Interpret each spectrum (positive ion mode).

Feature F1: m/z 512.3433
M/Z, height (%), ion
466.8042, 2, 
463.8615, 2, 
362.3048, 2, 
342.2383, 6, C17H32N3O4+
296.8889, 2, 
284.1963, 2, 
230.1575, 5, 
229.1546, 100, C11H21N2O3+
183.1491, 4, C10H19N2O+
171.1127, 9, C8H15N2O2+
143.1178, 15, C7H15N2O+
142.8669, 2, 
140.0677, 3, 
120.0806, 3, 
86.0970, 36, C5H12N+
84.0811, 3, 
70.0658, 55, C4H8N+
Call: Ion C25H46N5O6+, likely [M+H]+ of C25H45N5O6; structure open. RT 3.6 min.

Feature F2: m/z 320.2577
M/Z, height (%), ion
320.2581, 100, C20H34NO2+ (precursor)
302.2480, 11, C20H32NO+ loss of H2O
244.0583, 2, 
147.1178, 2, C11H15+
112.0757, 2, C6H10NO+
104.9369, 2, 
95.0495, 2, C6H7O+
70.0656, 4, C4H8N+
59.9115, 2, 
Call: Ion formula C20H34NO2+; adduct and structure open. RT 3.9 min.
Candidates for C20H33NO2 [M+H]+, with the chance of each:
CC(=O)N1CCC2C3CCC4CC(O)CCC4(C)C3CCC21C, p=26%
CC1CC2N(C)C(=O)CCC2(C)C2CCC3(C)CC(O)CC3C12, p=10%
CN1C(=O)CCC2(C)C3CCC4(C)C(CCC4(C)O)C3CCC12, p=9%
CC(=O)C1CCC2C3CNC4CC(O)CCC4(C)C3CCC12C, p=9%
CN1C(=O)CCC2C3CCC4CC(O)CCC4(C)C3CCC21C, p=8%
not listed, p=38%

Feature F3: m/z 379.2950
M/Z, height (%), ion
379.2952, 100, C22H39N2O3+ (precursor)
362.2675, 17, 
361.2846, 21, C22H37N2O2+ loss of H2O
344.2582, 15, C22H34NO2+ loss of H2O + NH3
263.2006, 3, C17H27O2+
255.1739, 4, 
245.1899, 7, C17H25O+
227.1794, 4, 
194.1171, 3, C11H16NO2+
154.0859, 3, C8H12NO2+
152.1067, 3, C9H14NO+
147.0802, 3, C10H11O+
133.1012, 3, C10H13+
121.1014, 3, C9H13+
119.0855, 4, C9H11+
113.0599, 5, C6H9O2+
109.1015, 8, C8H13+
107.0858, 3, C8H11+
98.0604, 3, C5H8NO+
97.0653, 3, C6H9O+
95.0860, 13, C7H11+
93.0703, 4, C7H9+
81.0704, 9, C6H9+
72.0814, 65, C4H10N+
70.0658, 4, C4H8N+
69.0706, 4, C5H9+
67.0549, 7, C5H7+
55.0551, 3, 
Call: Ion C22H39N2O3+, likely [M+H]+ of C22H38N2O3; structure open. RT 4.5 min.

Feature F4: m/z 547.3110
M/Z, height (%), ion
432.2857, 7, C24H38N3O4+
414.4099, 3, 
319.2019, 16, C18H27N2O3+
319.1650, 26, C17H23N2O4+
291.9715, 4, 
291.2068, 21, C17H27N2O2+
291.1701, 32, C16H23N2O3+
229.1550, 14, C11H21N2O3+
223.9037, 3, 
179.1263, 7, 
179.0643, 4, 
178.1225, 100, C11H16NO+
178.0864, 81, C10H12NO2+
160.1120, 9, C11H14N+
151.1644, 4, 
134.8653, 3, 
120.0809, 4, 
116.0710, 30, C5H10NO2+
110.0718, 4, 
109.1014, 3, 
86.0969, 32, C5H12N+
85.9029, 3, 
84.0809, 4, 
72.0815, 3, 
70.0658, 7, C4H8N+
Call: Ion C28H43N4O7+, likely [M+H]+ of C28H42N4O7; structure open. RT 3.6 min.

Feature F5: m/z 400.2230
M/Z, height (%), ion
400.2223, 44, C22H30N3O4+ (precursor)
382.3152, 11, 
382.2148, 10, 
381.3112, 10, 
283.1445, 22, C17H19N2O2+
256.1534, 16, 
255.1493, 100, C16H19N2O+
253.1534, 10, 
235.1089, 14, C12H15N2O3+
220.1323, 13, 
212.1069, 44, C14H14NO+
207.1493, 25, C12H19N2O+
207.1127, 70, C11H15N2O2+
188.0688, 15, 
166.0856, 13, C9H12NO2+
162.0916, 13, C10H12NO+
136.0758, 20, C8H10NO+
131.0706, 25, C6H11O3+
130.0863, 19, C6H12NO2+
120.0809, 47, C8H10N+
116.0706, 10, C5H10NO2+
108.0811, 12, C7H10N+
89.1079, 13, C4H13N2+
86.0970, 47, C5H12N+
84.0814, 39, C5H10N+
72.0814, 53, C4H10N+
70.0658, 32, C4H8N+
59.0498, 13, C3H7O+
Call: Formula only (level 4): C22H29N3O4, [M+H]+. RT 3.1 min.

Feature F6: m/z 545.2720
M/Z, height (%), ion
545.2720, 11, C29H38N4NaO5+ (precursor)
430.2698, 5, C24H36N3O4+
398.2044, 6, C20H29N3NaO4+
317.1848, 24, C16H26N2NaO3+
301.1525, 5, C15H22N2NaO3+
290.1924, 3, 
289.1906, 40, C17H25N2O2+
263.1373, 3, 
245.0400, 2, 
229.1538, 10, 
177.1108, 6, 
176.1069, 100, C11H14NO+
147.8127, 2, 
138.0530, 3, 
120.0808, 2, 
116.0707, 13, C5H10NO2+
114.8965, 2, 
111.9819, 2, 
86.0968, 13, C5H12N+
84.0623, 2, 
70.0658, 5, C4H8N+
51.9751, 2, 
Call: Ion C29H38N4NaO5+, likely [M+Na]+ of C29H38N4O5; structure open. Another ion of the same compound would help confirm this. RT 3.7 min.

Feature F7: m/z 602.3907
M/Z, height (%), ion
445.0862, 3, 
417.3773, 3, 
376.2222, 8, 
341.1708, 6, C16H25N2O6+
313.1755, 19, C15H25N2O5+
301.1077, 3, 
264.1417, 7, 
263.1387, 100, C14H19N2O3+
227.1752, 28, C12H23N2O2+
227.1018, 8, 
211.1447, 3, 
203.0689, 3, 
200.0916, 4, C9H14NO4+
199.1812, 20, C11H23N2O+
181.0029, 3, 
163.7975, 3, 
127.0841, 3, 
120.0811, 7, C8H10N+
116.0709, 10, C5H10NO2+
86.0969, 38, C5H12N+
84.0811, 3, 
70.0657, 58, C4H8N+
61.9015, 3, 
Call: Ion C32H52N5O6+, likely [M+H]+ of C32H51N5O6; structure open. RT 4.1 min.

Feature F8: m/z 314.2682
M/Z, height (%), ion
314.2689, 55, C18H36NO3+ (precursor)
297.1848, 5, 
296.2581, 16, C18H34NO2+ loss of H2O
278.2476, 9, C18H32NO+ loss of 2 H2O
254.0881, 6, 
188.0726, 5, 
142.1589, 8, C9H20N+
133.1010, 6, C10H13+
119.0862, 8, C9H11+
109.1017, 7, C8H13+
108.0408, 5, 
107.0854, 8, C8H11+
95.0861, 11, C7H11+
93.0704, 7, C7H9+
83.0858, 6, C6H11+
81.0704, 14, C6H9+
72.0451, 15, C3H6NO+
69.0706, 7, C5H9+
67.0549, 10, C5H7+
60.0452, 100, C2H6NO+
56.0503, 6, C3H6N+
Call: Ion formula C18H36NO3+; adduct and structure open. RT 4.6 min.
Candidates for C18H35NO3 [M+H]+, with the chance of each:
12-[5-hydroxy-6-(hydroxymethyl)piperidin-2-yl]dodecan-2-one, CC(=O)CCCCCCCCCCC1CCC(O)C(CO)N1, p=6%
Prosopinine, CCC(=O)CCCCCCCCCC1CCC(O)C(CO)N1, p=5%
12-[5-hydroxy-6-(hydroxymethyl)piperidin-2-yl]dodecan-6-one, CCCCCC(=O)CCCCCCC1CCC(O)C(CO)N1, p=4%
not listed, p=85%

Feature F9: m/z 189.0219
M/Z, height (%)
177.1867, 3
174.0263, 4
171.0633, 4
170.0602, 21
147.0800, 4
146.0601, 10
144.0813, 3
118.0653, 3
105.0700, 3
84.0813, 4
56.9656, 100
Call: Unassigned. RT 3.7 min.

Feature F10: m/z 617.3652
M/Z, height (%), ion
376.2218, 8, 
356.2376, 4, 
355.2338, 57, C17H31N4O4+
338.2061, 13, 
337.2230, 11, 
292.2013, 5, 
275.1418, 2, 
264.1418, 6, 
263.1388, 100, C14H19N2O3+
243.1522, 3, 
242.1499, 54, C11H20N3O3+
225.1236, 11, C11H17N2O3+
224.1393, 24, C11H18N3O2+
223.1312, 3, 
214.1550, 52, C10H20N3O2+
211.1441, 3, 
197.1284, 34, C10H17N2O2+
196.1445, 21, C10H18N3O+
183.1494, 3, 
169.1334, 3, 
141.0659, 7, C6H9N2O2+
129.0658, 9, C5H9N2O2+
116.0712, 2, 
101.0716, 5, C4H9N2O+
86.0970, 69, C5H12N+
84.0449, 7, C4H6NO+
83.0610, 3, 
70.0658, 94, C4H8N+
Call: Ion C31H49N6O7+, likely [M+H]+ of C31H48N6O7; structure open. Likely class: Polypeptides. RT 3.7 min.

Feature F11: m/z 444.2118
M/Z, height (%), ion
444.2130, 100, C23H30N3O6+ (precursor)
400.1843, 6, 
370.7458, 4, 
319.1669, 17, C17H23N2O4+
297.1440, 31, C14H21N2O5+
252.1414, 7, 
251.1388, 88, C13H19N2O3+
233.1283, 6, C13H17N2O2+
188.1434, 8, C13H18N+
183.1127, 4, C9H15N2O2+
166.0500, 39, C8H8NO3+
144.1019, 26, C7H14NO2+
138.0547, 12, C7H8NO2+
132.0810, 4, C9H10N+
130.0863, 5, C6H12NO2+
126.0553, 23, C6H8NO2+
122.0602, 7, C7H8NO+
120.0806, 8, C8H10N+
116.0707, 8, C5H10NO2+
108.0447, 7, C6H6NO+
88.0397, 5, C3H6NO2+
86.0970, 27, C5H12N+
84.0813, 22, C5H10N+
84.0450, 5, C4H6NO+
82.0655, 4, C5H8N+
76.0401, 5, C2H6NO2+
72.0815, 13, C4H10N+
70.0657, 23, C4H8N+
Call: Ion C23H30N3O6+, likely [M+H]+ of C23H29N3O6; structure open. Likely class: Carboxylic acids and derivatives. RT 3.1 min.

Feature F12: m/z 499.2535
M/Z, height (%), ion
499.2524, 100, C24H36N4NaO6+ (precursor)
455.2260, 38, C22H32N4NaO5+ loss of C2H4O
402.2010, 22, C19H29N3NaO5+ loss of C5H7NO
358.1731, 47, C17H25N3NaO4+
322.2122, 6, 
312.1667, 7, 
305.1851, 6, C15H26N2NaO3+
255.1297, 8, C7H19N4O6+
252.1413, 5, 
250.1846, 6, 
235.1145, 5, 
234.1124, 9, C13H16NO3+
211.1054, 16, C8H16N2NaO3+
209.1265, 7, C9H18N2NaO2+
198.1327, 6, 
188.0678, 17, 
178.0578, 6, 
177.0542, 24, C10H9O3+
171.1132, 8, C8H15N2O2+
128.1067, 5, C7H14NO+
120.0807, 10, C8H10N+
116.0711, 12, C5H10NO2+
98.0212, 5, C2H5NNaO2+
96.0424, 6, C3H7NNaO+
86.0970, 22, C5H12N+
84.0815, 26, C5H10N+
72.0814, 16, C4H10N+
70.0658, 28, C4H8N+
Call: Ion C24H36N4NaO6+, likely [M+Na]+ of C24H36N4O6; structure open. RT 3.1 min.
Candidates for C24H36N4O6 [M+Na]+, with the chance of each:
CCC(C)C(N)C(=O)NC(C(=O)NC(Cc1ccccc1)C(=O)N1CCCC1C(=O)O)C(C)O (in silico), p=10%
CCC(C)C(NC(=O)C(N)C(C)O)C(=O)NC(Cc1ccccc1)C(=O)N1CCCC1C(=O)O (in silico), p=4%
not listed, p=86%

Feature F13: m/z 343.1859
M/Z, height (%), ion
325.1778, 6, 
279.1708, 9, C15H23N2O3+ loss of CH2O2 + H2O
254.0699, 11, 
230.0439, 6, 
220.0426, 6, 
211.1069, 7, 
211.0844, 8, 
206.1760, 5, C10H24NO3+
194.0816, 6, C10H12NO3+
184.0966, 100, C9H14NO3+
166.0863, 80, C9H12NO2+
152.1073, 5, C9H14NO+
130.0864, 5, C6H12NO2+
116.0711, 8, C5H10NO2+
86.0971, 19, C5H12N+
84.0814, 16, C5H10N+
70.0659, 16, C4H8N+
Call: Ion C16H27N2O6+, likely [M+H]+ of C16H26N2O6; structure open. RT 3.3 min.
Candidates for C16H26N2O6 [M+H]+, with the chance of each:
CCC(C)C(NC(=O)C1CCCN1C(=O)CCCC(=O)O)C(=O)O (in silico), p=10%
not listed, p=90%

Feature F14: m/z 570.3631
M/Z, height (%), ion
570.3633, 4, C30H52NO9+ (precursor)
373.2717, 1, 
355.2629, 3, 
163.0798, 3, 
162.0760, 100, C6H12NO4+
159.1167, 1, 
144.0655, 23, C6H10NO3+
132.0654, 1, 
127.0392, 2, 
126.0551, 20, C6H8NO2+
114.0552, 2, 
108.0447, 1, 
98.0605, 6, C5H8NO+
97.0289, 2, 
96.0448, 28, C5H6NO+
85.0290, 2, 
84.0449, 6, C4H6NO+
80.0500, 2, 
72.0450, 36, C3H6NO+
70.0657, 1, 
69.0341, 1, 
60.0451, 3, 
Call: Ion C30H52NO9+, likely [M+H]+ of C30H51NO9; structure open. RT 3.6 min.

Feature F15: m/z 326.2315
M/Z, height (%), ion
326.2281, 21, 
309.2580, 11, 
308.2185, 13, 
280.2264, 6, 
262.2172, 13, C17H28NO+ loss of CH2O2 + H2O
253.0854, 7, 
199.1476, 6, 
177.1272, 24, C12H17O+
161.1327, 8, 
159.1169, 12, 
151.1119, 6, C10H15O+
149.1324, 14, C11H17+
147.1169, 11, C11H15+
135.1169, 22, C10H15+
133.1010, 18, C10H13+
132.1019, 86, C6H14NO2+
131.0856, 8, C10H11+
128.1072, 8, C7H14NO+
121.1012, 8, C9H13+
109.1017, 7, C8H13+
107.0860, 14, C8H11+
105.0703, 7, C8H9+
95.0861, 10, C7H11+
93.0704, 12, C7H9+
91.0547, 6, C7H7+
86.0970, 100, C5H12N+
81.0704, 9, C6H9+
79.0548, 7, C6H7+
Call: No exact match. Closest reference: JA-L-Ile, CCC=CCC1C(=O)CCC1CC(=O)NC(C(=O)O)C(C)CC ([M+H]+ 324.2169), shifted by +2.0157 (+H2). Formula C18H31NO4, [M+H]+. Treat the relationship as a lead only. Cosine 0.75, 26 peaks. RT 4.5 min.

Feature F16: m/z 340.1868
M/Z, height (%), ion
340.1866, 75, C16H26N3O5+ (precursor)
324.1622, 7, 
323.1597, 100, C16H23N2O5+ loss of NH3
323.0924, 6, 
294.1808, 17, C15H24N3O3+ loss of CH2O2
277.1538, 14, 
243.0136, 4, 
227.1026, 5, C10H15N2O4+
206.9034, 5, 
182.0813, 14, C9H12NO3+
181.0969, 79, C9H13N2O2+
174.1632, 4, 
170.1161, 4, 
166.0865, 5, C9H12NO2+
165.0661, 15, C8H9N2O2+
164.0706, 23, C9H10NO2+
138.0914, 17, C8H12NO+
122.0609, 4, C7H8NO+
120.0806, 5, C8H10N+
114.0911, 4, C6H12NO+
86.0969, 21, C5H12N+
84.0813, 12, C5H10N+
84.0450, 4, C4H6NO+
74.0508, 3, 
70.0657, 13, C4H8N+
Call: Best ion formula, uncertain: C16H26N3O5+. RT 3.3 min.

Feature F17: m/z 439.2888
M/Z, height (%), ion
349.1968, 4, 
231.1127, 4, 
173.1320, 3, 
163.1488, 3, 
159.1163, 5, C12H15+
132.0742, 7, 
131.0703, 89, C6H11O3+
117.0913, 9, C6H13O2+
109.1017, 4, C8H13+
105.0702, 3, 
103.0757, 18, C5H11O2+
102.9941, 3, 
95.0862, 4, 
81.0703, 3, 
60.0529, 3, 
59.0499, 100, C3H7O+
57.0341, 4, C3H5O+
Call: Ion C21H43O9+, likely [M+H]+ of C21H42O9; structure open. RT 4.3 min.
Candidates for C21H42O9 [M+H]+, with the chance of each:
CC(O)COC(C)COC(C)COC(C)COC(C)COC(C)COC(C)C(=O)O (in silico), p=17%
CC(O)COC(C)COC(C)COC(C)COC(C)COC(C)COCCC(=O)O, p=8%
not listed, p=75%

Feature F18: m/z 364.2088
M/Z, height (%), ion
364.2092, 100, C18H31NNaO5+ (precursor)
347.2079, 4, C18H30NNaO4+•
346.1987, 33, C18H29NNaO4+ loss of H2O
304.3743, 3, 
299.7043, 3, 
299.2016, 4, 
251.7918, 3, 
251.1255, 9, C12H20NaO4+
233.1149, 7, C12H18NaO3+
215.2569, 3, 
192.1986, 3, 
154.0848, 5, C6H13NNaO2+
120.0811, 5, C8H10N+
119.0864, 4, C9H11+
116.0709, 4, C5H10NO2+
110.0718, 5, 
96.9551, 4, 
86.0970, 4, C5H12N+
84.0813, 7, C5H10N+
72.0815, 4, C4H10N+
70.0659, 9, C4H8N+
60.0453, 4, C2H6NO+
58.9648, 3, 
Call: Ion C18H31NNaO5+, likely [M+Na]+ of C18H31NO5; structure open. RT 3.3 min.

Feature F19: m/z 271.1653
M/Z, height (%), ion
271.1687, 26, C13H23N2O4+ (precursor)
254.2112, 30, 
225.1601, 10, C12H21N2O2+ loss of CH2O2
198.8718, 7, 
171.1163, 6, 
154.1227, 6, C9H16NO+
140.0705, 11, C7H10NO2+
114.0916, 28, C6H12NO+
112.0759, 100, C6H10NO+
110.0716, 8, 
101.9879, 7, 
86.0971, 18, C5H12N+
84.0812, 19, C5H10N+
70.0659, 13, C4H8N+
69.9017, 6, 
69.0707, 8, C5H9+
68.0502, 16, C4H6N+
Call: Ion formula C13H23N2O4+; adduct and structure open. Likely class: Carboxylic acids and derivatives. RT 3.3 min.
Candidates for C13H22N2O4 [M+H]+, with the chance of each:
3-methyl-2-[(7-oxoazepane-2-carbonyl)amino]pentanoic acid, CCC(C)C(NC(=O)C1CCCCC(=O)N1)C(=O)O, p=14%
not listed, p=86%

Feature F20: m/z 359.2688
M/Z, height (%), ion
359.2689, 100, C22H35N2O2+ (precursor)
342.2426, 54, C22H32NO2+ loss of NH3
288.1954, 14, C18H26NO2+ loss of C4H9N
271.1694, 22, C18H23O2+ loss of C4H12N2
253.1591, 10, 
243.1729, 19, 
225.1637, 12, C17H21+
215.1068, 12, C14H15O2+
201.0905, 17, C13H13O2+
187.1119, 13, C13H15O+
183.1167, 12, C14H15+
175.0756, 12, C11H11O2+
173.0961, 12, C12H13O+
169.1010, 10, C13H13+
163.0757, 12, C10H11O2+
151.0753, 14, C9H11O2+
147.0804, 24, C10H11O+
121.1015, 33, C9H13+
109.1013, 17, C8H13+
107.0858, 27, C8H11+
95.0861, 14, C7H11+
93.0704, 24, C7H9+
81.0705, 12, C6H9+
79.0547, 22, C6H7+
72.0814, 94, C4H10N+
70.0657, 10, C4H8N+
67.0550, 21, C5H7+
60.0452, 11, C2H6NO+
Call: Best ion formula, uncertain: C22H35N2O2+. RT 4.3 min.

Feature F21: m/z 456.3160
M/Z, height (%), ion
189.1117, 4, C9H17O4+
187.1480, 4, C14H19+
185.1320, 3, 
175.1331, 2, 
159.1158, 2, 
149.1333, 2, 
132.0739, 4, 
131.0704, 100, C6H11O3+
117.0912, 6, C6H13O2+
109.1018, 3, 
107.0860, 4, C8H11+
103.0756, 18, C5H11O2+
95.0860, 5, C7H11+
83.9237, 2, 
83.0868, 2, 
81.0708, 2, 
69.0705, 2, 
59.0499, 74, C3H7O+
Call: Ion C21H46NO9+, likely [M+NH4]+ of C21H42O9; structure open. Likely class: Organooxygen compounds. RT 4.3 min.
Candidates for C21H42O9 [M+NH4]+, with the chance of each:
CC(O)COC(C)COC(C)COC(C)COC(C)COC(C)COC(C)C(=O)O (in silico), p=15%
CC(O)COC(C)COC(C)COC(C)COC(C)COC(C)COCCC(=O)O, p=5%
not listed, p=80%

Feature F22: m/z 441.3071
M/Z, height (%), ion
270.2158, 1, 
238.8438, 1, 
230.1576, 5, 
229.1546, 100, C11H21N2O3+
213.1597, 5, C11H21N2O2+
185.1647, 10, C10H21N2O+
183.1490, 3, 
166.0865, 1, 
131.1173, 1, 
130.0861, 1, 
127.0394, 1, 
124.1127, 1, 
120.0810, 3, 
116.0709, 3, 
110.0714, 1, 
86.0969, 16, C5H12N+
84.0814, 5, C5H10N+
78.0444, 1, 
72.0814, 13, C4H10N+
71.0692, 2, 
70.0658, 70, C4H8N+
Call: Ion C22H41N4O5+, likely [M+H]+ of C22H40N4O5; structure open. RT 3.1 min.

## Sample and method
Organism: Rattus norvegicus
Acquired on: Q Exactive
Preparation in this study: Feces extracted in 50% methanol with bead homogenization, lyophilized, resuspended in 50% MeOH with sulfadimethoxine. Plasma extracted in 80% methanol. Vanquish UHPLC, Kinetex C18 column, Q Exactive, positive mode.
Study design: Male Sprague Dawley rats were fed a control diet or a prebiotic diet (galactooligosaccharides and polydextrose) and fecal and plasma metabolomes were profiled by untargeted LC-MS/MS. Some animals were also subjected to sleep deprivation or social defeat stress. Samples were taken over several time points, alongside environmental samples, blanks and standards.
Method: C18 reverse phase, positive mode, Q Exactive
Latitude and longitude as deposited: 42.06 N, 87.67 W
Material: feces
Extract: methanol-water methanol-water (1:1)
Treatment: control diet
Strain: Sprague Dawley
Time: time point 1
Data set: ONR Primary - Stool and Plasma
Repository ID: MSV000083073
